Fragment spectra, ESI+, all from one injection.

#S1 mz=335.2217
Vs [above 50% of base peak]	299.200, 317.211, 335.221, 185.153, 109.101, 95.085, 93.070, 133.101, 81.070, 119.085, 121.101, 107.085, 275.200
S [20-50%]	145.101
Ion formula C20H31O4+; adduct and structure open. It comes off at 9.7 min.
Structure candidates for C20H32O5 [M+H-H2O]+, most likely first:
  Thromboxane A2, CCCCCC(O)C=CC1OC2CC(O2)C1CC=CCCCC(=O)O: 12%
  C=C1CCC2OC2(C)CCC2CC(OC(=O)C2C)C(C)(O)CCC1O: 4%
  not listed: 84%
Peak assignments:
  81.070 C6H9+
  93.070 C7H9+
  95.085 C7H11+
  107.085 C8H11+
  109.101 C8H13+
  119.085 C9H11+
  145.101 C11H13+
  185.153 C11H21O2+
  275.200 C18H27O2+ loss of C2H4O2
  299.200 C20H27O2+ loss of 2 H2O
  317.211 C20H29O3+ loss of H2O
  335.221 C20H31O4+ precursor

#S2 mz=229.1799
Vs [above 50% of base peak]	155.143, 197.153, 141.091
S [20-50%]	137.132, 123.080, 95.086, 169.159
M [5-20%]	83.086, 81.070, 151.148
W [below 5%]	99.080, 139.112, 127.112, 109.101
Ion C13H25O3+, likely [M+H]+ of C13H24O3; structure open. It comes off at 9.6 min.
Peak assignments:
  81.070 C6H9+
  83.086 C6H11+
  95.086 C7H11+
  99.080 C6H11O+
  123.080 C8H11O+
  137.132 C10H17+ loss of C3H8O3
  141.091 C8H13O2+ loss of C5H12O
  151.148 C11H19+ loss of C2H6O3
  155.143 C10H19O+ loss of C3H6O2
  169.159 C11H21O+ loss of C2H4O2
  197.153 C12H21O2+ loss of CH4O

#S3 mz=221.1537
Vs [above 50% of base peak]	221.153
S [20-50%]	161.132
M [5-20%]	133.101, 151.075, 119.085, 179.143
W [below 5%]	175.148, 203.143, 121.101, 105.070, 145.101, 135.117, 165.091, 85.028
Ion formula C14H21O2+; adduct and structure open. It comes off at 9.6 min.
Peak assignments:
  85.028 C4H5O2+
  105.070 C8H9+
  119.085 C9H11+
  135.117 C10H15+ loss of C4H6O2
  145.101 C11H13+ loss of C3H8O2
  151.075 C9H11O2+ loss of C5H10
  161.132 C12H17+ loss of C2H4O2
  165.091 C10H13O2+ loss of C4H8
  175.148 C13H19+ loss of CH2O2
  179.143 C12H19O+ loss of C2H2O
  203.143 C14H19O+ loss of H2O
  221.153 C14H21O2+ precursor

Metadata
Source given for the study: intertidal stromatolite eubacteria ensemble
Acquired on: Q Exactive
This injection: method: C18 reverse phase, positive ESI, Q Exactive; setting: stromatolite barrage pool; material: pool water (dissolved organic matter); site: S8
Data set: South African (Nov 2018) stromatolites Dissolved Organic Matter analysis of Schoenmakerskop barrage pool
